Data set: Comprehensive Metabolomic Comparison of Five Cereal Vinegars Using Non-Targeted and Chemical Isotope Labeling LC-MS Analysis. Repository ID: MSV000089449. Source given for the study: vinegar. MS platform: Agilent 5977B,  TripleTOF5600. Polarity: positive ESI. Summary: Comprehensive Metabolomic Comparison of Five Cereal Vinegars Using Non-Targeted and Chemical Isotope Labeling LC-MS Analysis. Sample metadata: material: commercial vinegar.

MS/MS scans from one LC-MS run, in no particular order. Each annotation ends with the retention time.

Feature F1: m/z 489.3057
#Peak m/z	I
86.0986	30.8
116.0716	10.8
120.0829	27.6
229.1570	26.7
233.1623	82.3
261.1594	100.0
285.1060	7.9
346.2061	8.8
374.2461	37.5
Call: Likely formula C26H40N4O5 ([M+H]+, ion C26H41N4O5+). Class: Polypeptides. Confidence 0.98. Retention time: 1055 s.
Annotated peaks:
  116.0716: C5H10NO2+
  229.1570: C14H19N3+•
  261.1594: C15H21N2O2+
  374.2461: C21H32N3O3+

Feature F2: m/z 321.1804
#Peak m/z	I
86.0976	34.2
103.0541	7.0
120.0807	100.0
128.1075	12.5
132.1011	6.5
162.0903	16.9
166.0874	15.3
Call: Likely formula C17H24N2O4 ([M+H]+, ion C17H25N2O4+). Class: Carboxylic acids and derivatives. Confidence 0.98. Retention time: 982 s.
Annotated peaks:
  86.0976: C5H12N+
  103.0541: C8H7+
  120.0807: C8H10N+
  128.1075: C7H14NO+
  132.1011: C6H14NO2+
  162.0903: C10H12NO+
  166.0874: C9H12NO2+
Structure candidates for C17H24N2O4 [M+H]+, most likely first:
  CC(=O)NC(Cc1ccccc1)C(=O)NC(CC(C)C)C(=O)O 0.45
  CC(=O)NC(CC(C)C)C(=O)NC(Cc1ccccc1)C(=O)O 0.09
  none of these 0.46

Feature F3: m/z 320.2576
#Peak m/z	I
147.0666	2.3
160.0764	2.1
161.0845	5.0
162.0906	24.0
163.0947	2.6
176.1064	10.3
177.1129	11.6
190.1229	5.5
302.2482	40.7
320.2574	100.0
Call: Likely formula C20H33NO2 ([M+H]+, ion C20H34NO2+). Confidence 0.96. Retention time: 1058 s.
Annotated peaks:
  160.0764: C10H10NO+
  161.0845: C10H11NO+•
  162.0906: C10H12NO+
  176.1064: C11H14NO+
  190.1229: C12H16NO+
  302.2482: C20H32NO+ (H2O lost)
  320.2574: C20H34NO2+ (precursor)

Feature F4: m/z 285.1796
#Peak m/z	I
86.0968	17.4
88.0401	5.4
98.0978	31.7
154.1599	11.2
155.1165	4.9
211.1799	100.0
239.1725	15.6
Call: Likely formula C14H24N2O4 ([M+H]+, ion C14H25N2O4+). Class: Carboxylic acids and derivatives. Confidence 0.97. Retention time: 1080 s.
Annotated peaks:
  86.0968: C5H12N+
  88.0401: C3H6NO2+
  154.1599: C10H20N+
  211.1799: C12H23N2O+ (C2H2O3 lost)

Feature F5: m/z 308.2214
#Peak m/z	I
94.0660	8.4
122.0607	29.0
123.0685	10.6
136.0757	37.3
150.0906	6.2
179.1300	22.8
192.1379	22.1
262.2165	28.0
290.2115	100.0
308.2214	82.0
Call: Composition C18H30NO3+; not identified further. Class: Pyridines and derivatives. Confidence 1.00. Retention time: 1051 s.
Annotated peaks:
  94.0660: C6H8N+
  122.0607: C7H8NO+
  123.0685: C7H9NO+•
  136.0757: C8H10NO+
  150.0906: C9H12NO+
  179.1300: C11H17NO+•
  192.1379: C12H18NO+
  262.2165: C17H28NO+ (CH2O2 lost)
  290.2115: C18H28NO2+ (H2O lost)
  308.2214: C18H30NO3+ (precursor)

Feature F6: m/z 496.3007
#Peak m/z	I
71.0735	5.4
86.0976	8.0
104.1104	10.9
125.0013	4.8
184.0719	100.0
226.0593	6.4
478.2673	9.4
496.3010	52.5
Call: Composition C23H47NO8P+; not identified further. Class: Glycerophospholipids. Confidence 1.00. Retention time: 1028 s.
Annotated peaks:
  86.0976: C5H12N+
  184.0719: C9H12O4+•
  496.3010: C23H47NO8P+ (precursor)

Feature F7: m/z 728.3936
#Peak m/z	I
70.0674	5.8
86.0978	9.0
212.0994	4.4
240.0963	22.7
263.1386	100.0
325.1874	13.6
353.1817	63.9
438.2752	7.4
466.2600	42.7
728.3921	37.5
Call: Likely formula C36H53N7O9 ([M+H]+, ion C36H54N7O9+). Class: Polypeptides. Confidence 0.97. Retention time: 1101 s.
Annotated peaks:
  263.1386: C14H19N2O3+
  438.2752: C26H36N3O3+
  728.3921: C36H54N7O9+ (precursor)
Structure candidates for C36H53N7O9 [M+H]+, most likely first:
  CCC(C)C(NC(=O)C(CCC(N)=O)NC(=O)C1CCC(=O)N1)C(=O)NC(C(=O)N1CCCC1C(=O)NC(Cc1ccccc1)C(=O)O)C(C)CC (in silico) 0.10
  none of these 0.90

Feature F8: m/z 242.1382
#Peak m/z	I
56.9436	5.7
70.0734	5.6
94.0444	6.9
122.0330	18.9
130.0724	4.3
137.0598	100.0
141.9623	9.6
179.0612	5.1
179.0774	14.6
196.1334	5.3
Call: Composition C12H20NO4+; not identified further. This ion alone may not settle the call. Confidence 0.97. Retention time: 1110 s.
Annotated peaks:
  137.0598: C8H9O2+
  196.1334: C11H18NO2+ (CH2O2 lost)

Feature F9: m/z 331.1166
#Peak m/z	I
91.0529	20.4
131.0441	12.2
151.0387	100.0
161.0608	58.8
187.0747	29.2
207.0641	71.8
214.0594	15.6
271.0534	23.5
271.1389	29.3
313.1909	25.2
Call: Likely formula C18H18O6 ([M+H]+, ion C18H19O6+). Confidence 0.93. Retention time: 1040 s.
Annotated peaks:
  151.0387: C8H7O3+
  161.0608: C10H9O2+
  187.0747: C12H11O2+
  207.0641: C11H11O4+
Structure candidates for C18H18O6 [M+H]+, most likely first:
  COc1ccc(C(=O)CC(=O)c2ccc(OC)c(OC)c2)c(O)c1 0.37
  COc1ccc(C(=O)C=Cc2cc(O)c(OC)c(OC)c2)c(O)c1 0.04
  1,4-bis(2-hydroxy-4-methoxyphenyl)butane-1,4-dione, COc1ccc(C(=O)CCC(=O)c2ccc(OC)cc2O)c(O)c1 0.04
  none of these 0.55

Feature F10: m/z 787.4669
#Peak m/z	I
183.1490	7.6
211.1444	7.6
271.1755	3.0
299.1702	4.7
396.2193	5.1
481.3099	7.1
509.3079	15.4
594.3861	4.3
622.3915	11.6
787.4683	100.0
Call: Likely formula C39H62N8O9 ([M+H]+, ion C39H63N8O9+). Confidence 0.94. Retention time: 1042 s.
Annotated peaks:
  183.1490: C10H19N2O+
  211.1444: C11H19N2O2+
  787.4683: C39H63N8O9+ (precursor)

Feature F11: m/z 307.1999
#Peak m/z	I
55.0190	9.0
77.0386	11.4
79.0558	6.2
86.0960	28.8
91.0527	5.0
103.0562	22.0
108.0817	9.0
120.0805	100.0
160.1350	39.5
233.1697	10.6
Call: Likely formula C17H26N2O3 ([M+H]+, ion C17H27N2O3+). Class: Carboxylic acids and derivatives. Confidence 0.96. Retention time: 997 s.
Annotated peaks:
  55.0190: C3H3O+
  77.0386: C6H5+
  86.0960: C5H12N+
  108.0817: C7H10N+
  120.0805: C8H10N+
Structure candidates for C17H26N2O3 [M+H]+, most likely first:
  CCOC(=O)C(CC(C)C)NC(=O)C(N)Cc1ccccc1 (in silico) 0.20
  none of these 0.80

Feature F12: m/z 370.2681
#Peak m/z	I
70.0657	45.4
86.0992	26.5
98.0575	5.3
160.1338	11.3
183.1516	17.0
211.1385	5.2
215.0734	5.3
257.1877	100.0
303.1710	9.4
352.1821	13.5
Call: Likely formula C19H35N3O4 ([M+H]+, ion C19H36N3O4+). Class: Carboxylic acids and derivatives. Confidence 0.97. Retention time: 990 s.
Annotated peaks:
  70.0657: C4H8N+
  160.1338: C8H18NO2+
  257.1877: C13H25N2O3+

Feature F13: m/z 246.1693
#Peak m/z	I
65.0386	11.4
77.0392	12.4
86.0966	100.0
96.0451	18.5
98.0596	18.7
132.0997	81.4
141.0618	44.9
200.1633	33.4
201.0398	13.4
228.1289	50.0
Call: Composition C12H24NO4+; not identified further. Class: Carboxylic acids and derivatives. Confidence 0.99. Retention time: 991 s.
Annotated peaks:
  65.0386: C5H5+
  77.0392: C6H5+
  86.0966: C5H12N+
  96.0451: C5H6NO+
  98.0596: C5H8NO+
  200.1633: C11H22NO2+ (CH2O2 lost)

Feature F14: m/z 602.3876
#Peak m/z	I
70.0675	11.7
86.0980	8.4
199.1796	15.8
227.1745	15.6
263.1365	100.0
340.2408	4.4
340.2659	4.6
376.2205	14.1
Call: Likely formula C32H51N5O6 ([M+H]+, ion C32H52N5O6+). Class: Polypeptides. Confidence 0.95. Retention time: 1113 s.
Annotated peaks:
  340.2659: C23H34NO+
  376.2205: C15H30N5O6+

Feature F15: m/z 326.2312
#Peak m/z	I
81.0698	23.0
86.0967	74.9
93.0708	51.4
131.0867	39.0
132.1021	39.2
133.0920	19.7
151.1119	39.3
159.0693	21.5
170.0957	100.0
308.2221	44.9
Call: Likely formula C18H31NO4 ([M+H]+, ion C18H32NO4+). Class: Carboxylic acids and derivatives. Confidence 0.87. Retention time: 1071 s.
Annotated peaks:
  81.0698: C6H9+
  86.0967: C5H12N+
  93.0708: C7H9+
  131.0867: C10H11+
  132.1021: C6H14NO2+
  151.1119: C10H15O+
  170.0957: C12H12N+
  308.2221: C18H30NO3+ (H2O lost)
Structure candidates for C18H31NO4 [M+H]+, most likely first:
  N-<9,10-dihydrojasmonoyl>-(S)-isoleucine, CCCCCC1C(=O)CCC1CC(=O)NC(C(=O)O)C(C)CC 0.42
  CCC=CCC1C(O)CCC1CC(=O)NC(CC(C)C)C(=O)O (in silico) 0.04
  none of these 0.54

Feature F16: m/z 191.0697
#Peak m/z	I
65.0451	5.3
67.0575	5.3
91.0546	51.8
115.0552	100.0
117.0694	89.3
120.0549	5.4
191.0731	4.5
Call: Composition C11H11O3+; not identified further. Confidence 0.99. Retention time: 1109 s.
Annotated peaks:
  91.0546: C7H7+
  115.0552: C9H7+ (C2H4O3 lost)
  117.0694: C9H9+ (C2H2O3 lost)

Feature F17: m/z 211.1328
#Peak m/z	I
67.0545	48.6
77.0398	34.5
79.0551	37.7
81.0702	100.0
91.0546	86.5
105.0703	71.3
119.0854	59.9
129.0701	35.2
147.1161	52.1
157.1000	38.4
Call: Composition C12H19O3+; not identified further. Confidence 1.00. Retention time: 1063 s.
Annotated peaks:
  67.0545: C5H7+
  79.0551: C6H7+
  81.0702: C6H9+
  91.0546: C7H7+
  105.0703: C8H9+
  119.0854: C9H11+ (C3H8O3 lost)
  129.0701: C10H9+ (C2H10O3 lost)
  147.1161: C11H15+ (CH2O2 + H2O lost)

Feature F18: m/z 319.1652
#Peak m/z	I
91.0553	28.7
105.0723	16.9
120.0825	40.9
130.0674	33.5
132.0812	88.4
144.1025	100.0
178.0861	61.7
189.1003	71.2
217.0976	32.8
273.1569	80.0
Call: Likely formula C17H22N2O4 ([M+H]+, ion C17H23N2O4+). Class: Carboxylic acids and derivatives. Confidence 0.99. Retention time: 1038 s.
Annotated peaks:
  91.0553: C7H7+
  132.0812: C9H10N+
  144.1025: C7H14NO2+
  178.0861: C10H12NO2+
  217.0976: C12H13N2O2+

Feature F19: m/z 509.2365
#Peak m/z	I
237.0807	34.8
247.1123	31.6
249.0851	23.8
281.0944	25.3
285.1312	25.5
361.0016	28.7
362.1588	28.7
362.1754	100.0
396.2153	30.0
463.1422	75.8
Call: Composition C25H34N4NaO6+; not identified further. This ion alone may not settle the call. Confidence 0.96. Retention time: 999 s.
Annotated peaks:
  237.0807: C4H14N4NaO6+
  247.1123: C18H15O+
  249.0851: C10H14N2NaO4+

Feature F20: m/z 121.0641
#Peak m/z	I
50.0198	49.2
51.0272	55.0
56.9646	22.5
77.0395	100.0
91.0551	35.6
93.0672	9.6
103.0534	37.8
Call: Composition C8H9O+; not identified further. Confidence 1.00. Retention time: 1060 s.
Annotated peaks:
  77.0395: C6H5+ (C2H4O lost)
  91.0551: C7H7+ (CH2O lost)
  103.0534: C8H7+ (H2O lost)

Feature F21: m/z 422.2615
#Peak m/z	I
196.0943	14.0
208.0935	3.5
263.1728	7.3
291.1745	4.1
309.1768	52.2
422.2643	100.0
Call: Likely formula C20H37N3O5 ([M+Na]+, ion C20H37N3NaO5+). Confidence 0.96. Retention time: 1090 s.
Annotated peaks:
  263.1728: C13H24N2NaO2+
  309.1768: C14H26N2NaO4+
  422.2643: C20H37N3NaO5+ (precursor)

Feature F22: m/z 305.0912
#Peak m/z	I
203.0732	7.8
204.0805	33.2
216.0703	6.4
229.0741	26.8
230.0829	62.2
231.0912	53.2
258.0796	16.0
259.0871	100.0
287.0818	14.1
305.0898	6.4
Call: Likely formula C18H12N2O3 ([M+H]+, ion C18H13N2O3+). Confidence 0.97. Retention time: 1054 s.
Annotated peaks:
  204.0805: C15H10N+
  231.0912: C16H11N2+ (C2H2O3 lost)
  258.0796: C17H10N2O+•
  259.0871: C17H11N2O+ (CH2O2 lost)
  287.0818: C18H11N2O2+ (H2O lost)
  305.0898: C18H13N2O3+ (precursor)

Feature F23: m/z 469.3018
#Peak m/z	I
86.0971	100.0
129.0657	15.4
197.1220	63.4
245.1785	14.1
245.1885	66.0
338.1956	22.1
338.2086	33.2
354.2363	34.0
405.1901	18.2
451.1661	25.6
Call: Composition C23H41N4O6+; not identified further. Confidence 0.95. Retention time: 1022 s.
Annotated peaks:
  86.0971: C5H12N+
  129.0657: C5H9N2O2+
  245.1785: C16H23NO+•
  338.1956: C18H28NO5+
  338.2086: C17H28N3O4+

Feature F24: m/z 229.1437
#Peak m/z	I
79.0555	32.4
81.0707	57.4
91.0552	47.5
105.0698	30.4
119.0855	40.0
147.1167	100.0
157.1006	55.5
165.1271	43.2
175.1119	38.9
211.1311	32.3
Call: Likely formula C12H20O4 ([M+H]+, ion C12H21O4+). Confidence 0.98. Retention time: 1064 s.
Annotated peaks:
  81.0707: C6H9+
  91.0552: C7H7+
  105.0698: C8H9+
  119.0855: C9H11+
  147.1167: C11H15+ (CH6O4 lost)
  157.1006: C12H13+ (H8O4 lost)
  165.1271: C11H17O+ (CH2O2 + H2O lost)
  175.1119: C12H15O+ (3 H2O lost)

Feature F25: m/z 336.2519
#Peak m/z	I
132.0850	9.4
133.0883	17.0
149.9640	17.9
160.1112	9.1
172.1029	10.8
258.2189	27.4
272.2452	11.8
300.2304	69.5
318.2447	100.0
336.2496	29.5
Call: Likely formula C20H33NO3 ([M+H]+, ion C20H34NO3+). Confidence 0.97. Retention time: 980 s.
Annotated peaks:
  160.1112: C11H14N+
  300.2304: C20H30NO+ (2 H2O lost)
  318.2447: C20H32NO2+ (H2O lost)
  336.2496: C20H34NO3+ (precursor)

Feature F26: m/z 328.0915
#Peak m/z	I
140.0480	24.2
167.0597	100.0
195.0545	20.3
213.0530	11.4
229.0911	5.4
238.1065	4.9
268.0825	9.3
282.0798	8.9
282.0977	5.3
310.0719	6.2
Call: Likely formula C16H13N3O5 ([M+H]+, ion C16H14N3O5+). Confidence 0.96. Retention time: 1100 s.
Annotated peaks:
  140.0480: C7H8O3+•
  167.0597: C11H7N2+
  195.0545: C12H7N2O+
  213.0530: C11H7N3O2+•
Structure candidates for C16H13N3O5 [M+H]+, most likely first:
  O=C(O)CC(NC(=O)c1nccc2c1[nH]c1ccccc12)C(=O)O (in silico) 0.11
  O=C(O)CC(NC(=O)c1cc2c(cn1)[nH]c1ccccc12)C(=O)O (in silico) 0.04
  none of these 0.85

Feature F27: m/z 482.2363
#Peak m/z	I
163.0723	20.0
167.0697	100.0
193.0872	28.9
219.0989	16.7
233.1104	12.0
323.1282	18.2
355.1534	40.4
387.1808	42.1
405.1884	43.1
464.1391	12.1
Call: Likely formula C24H32O9 ([M+NH4]+, ion C24H36NO9+). Confidence 0.93. Retention time: 1005 s.
Annotated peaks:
  167.0697: C9H11O3+
  193.0872: C11H13O3+
  355.1534: C21H23O5+
  387.1808: C22H27O6+ (C2H9NO3 lost)
  405.1884: C22H29O7+ (C2H7NO2 lost)
Structure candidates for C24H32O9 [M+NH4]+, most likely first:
  COc1cc(CC(CO)C(COC(C)=O)Cc2cc(OC)c(O)c(OC)c2)cc(OC)c1O (in silico) 0.17
  none of these 0.83

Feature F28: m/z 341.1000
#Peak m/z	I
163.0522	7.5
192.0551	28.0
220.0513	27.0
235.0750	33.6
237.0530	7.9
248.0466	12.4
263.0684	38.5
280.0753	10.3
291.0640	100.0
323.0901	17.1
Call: Likely formula C19H16O6 ([M+H]+, ion C19H17O6+). Confidence 0.94. Retention time: 985 s.
Annotated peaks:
  220.0513: C15H8O2+•
  235.0750: C16H11O2+
  291.0640: C18H11O4+ (CH6O2 lost)
  323.0901: C19H15O5+ (H2O lost)

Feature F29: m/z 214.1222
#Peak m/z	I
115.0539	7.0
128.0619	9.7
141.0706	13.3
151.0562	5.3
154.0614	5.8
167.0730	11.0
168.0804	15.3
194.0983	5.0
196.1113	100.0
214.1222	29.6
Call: Likely formula C14H15NO ([M+H]+, ion C14H16NO+). Class: Pyridines and derivatives. Confidence 0.96. Retention time: 1017 s.
Annotated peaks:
  115.0539: C9H7+ (C5H9NO lost)
  141.0706: C11H9+ (C3H7NO lost)
  167.0730: C12H9N+•
  168.0804: C12H10N+ (C2H6O lost)
  196.1113: C14H14N+ (H2O lost)
  214.1222: C14H16NO+ (precursor)

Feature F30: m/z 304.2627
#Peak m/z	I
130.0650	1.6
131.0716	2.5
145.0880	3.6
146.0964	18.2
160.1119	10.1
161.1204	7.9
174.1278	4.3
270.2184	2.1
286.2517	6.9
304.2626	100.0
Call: Likely formula C20H33NO ([M+H]+, ion C20H34NO+). Confidence 0.88. Retention time: 1007 s.
Annotated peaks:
  130.0650: C9H8N+
  145.0880: C10H11N+•
  146.0964: C10H12N+
  160.1119: C11H14N+
  161.1204: C11H15N+•
  174.1278: C12H16N+
  286.2517: C20H32N+ (H2O lost)
  304.2626: C20H34NO+ (precursor)

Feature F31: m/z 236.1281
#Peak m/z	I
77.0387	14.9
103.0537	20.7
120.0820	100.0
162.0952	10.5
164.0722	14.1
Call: Likely formula C13H17NO3 ([M+H]+, ion C13H18NO3+). Class: Carboxylic acids and derivatives. Confidence 0.97. Retention time: 1013 s.
Annotated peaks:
  77.0387: C6H5+
  103.0537: C8H7+
  120.0820: C8H10N+
Structure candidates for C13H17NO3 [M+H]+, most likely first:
  2-(2-methylpropanoylamino)-3-phenylpropanoic acid, CC(C)C(=O)NC(Cc1ccccc1)C(=O)O 0.47
  Phe-C4:0, CCCC(=O)NC(Cc1ccccc1)C(=O)O 0.03
  none of these 0.50

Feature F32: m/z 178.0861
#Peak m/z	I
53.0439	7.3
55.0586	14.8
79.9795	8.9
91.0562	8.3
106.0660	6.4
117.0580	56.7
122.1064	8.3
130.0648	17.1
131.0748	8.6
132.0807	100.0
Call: Likely formula C10H11NO2 ([M+H]+, ion C10H12NO2+). Confidence 0.95. Retention time: 978 s.
Annotated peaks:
  106.0660: C7H8N+ (C3H4O2 lost)
  117.0580: C8H7N+•
  130.0648: C9H8N+ (CH4O2 lost)
  132.0807: C9H10N+ (CH2O2 lost)
Structure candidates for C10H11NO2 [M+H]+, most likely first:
  1,2,3,4-tetrahydroquinoline-2-carboxylic acid, O=C(O)C1CCc2ccccc2N1 0.44
  1,2,3,4-tetrahydroquinolin-2-yl formate, O=COC1CCc2ccccc2N1 0.04
  none of these 0.52

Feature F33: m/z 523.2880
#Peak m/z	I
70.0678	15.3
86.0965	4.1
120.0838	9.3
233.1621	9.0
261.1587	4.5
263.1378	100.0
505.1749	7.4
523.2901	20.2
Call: Likely formula C29H38N4O5 ([M+H]+, ion C29H39N4O5+). Confidence 0.95. Retention time: 994 s.
Annotated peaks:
  86.0965: C5H12N+
  233.1621: C9H21N4O3+
  261.1587: C15H21N2O2+
  263.1378: C14H19N2O3+
  523.2901: C29H39N4O5+ (precursor)
Structure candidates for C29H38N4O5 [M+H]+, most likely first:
  CCC(C)C(NC(=O)C(N)Cc1ccccc1)C(=O)N1CCCC1C(=O)NC(Cc1ccccc1)C(=O)O (in silico) 0.05
  CC(C)CC(N)C(=O)NC(Cc1ccccc1)C(=O)N1CCCC1C(=O)NC(Cc1ccccc1)C(=O)O (in silico) 0.05
  CC(C)CC(NC(=O)C(N)Cc1ccccc1)C(=O)N1CCCC1C(=O)NC(Cc1ccccc1)C(=O)O (in silico) 0.03
  none of these 0.87

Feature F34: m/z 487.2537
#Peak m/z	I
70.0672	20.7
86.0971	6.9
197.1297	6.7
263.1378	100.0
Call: Composition C25H35N4O6+; not identified further. Confidence 0.98. Retention time: 999 s.
Annotated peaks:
  86.0971: C5H12N+
  197.1297: C10H17N2O2+
  263.1378: C14H19N2O3+

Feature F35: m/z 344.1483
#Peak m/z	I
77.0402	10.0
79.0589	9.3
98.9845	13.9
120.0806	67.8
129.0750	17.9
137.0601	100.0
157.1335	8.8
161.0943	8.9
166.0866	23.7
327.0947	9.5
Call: Likely formula C19H21NO5 ([M+H]+, ion C19H22NO5+). Confidence 0.92. Retention time: 987 s.
Annotated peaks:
  120.0806: C8H10N+
  137.0601: C8H9O2+
  166.0866: C9H12NO2+

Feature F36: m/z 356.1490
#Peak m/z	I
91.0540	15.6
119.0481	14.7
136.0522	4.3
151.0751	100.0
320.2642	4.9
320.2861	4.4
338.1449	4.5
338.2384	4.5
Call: Composition C20H22NO5+; not identified further. Confidence 0.92. Retention time: 1048 s.
Annotated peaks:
  91.0540: C7H7+
  119.0481: C8H7O+
  151.0751: C9H11O2+
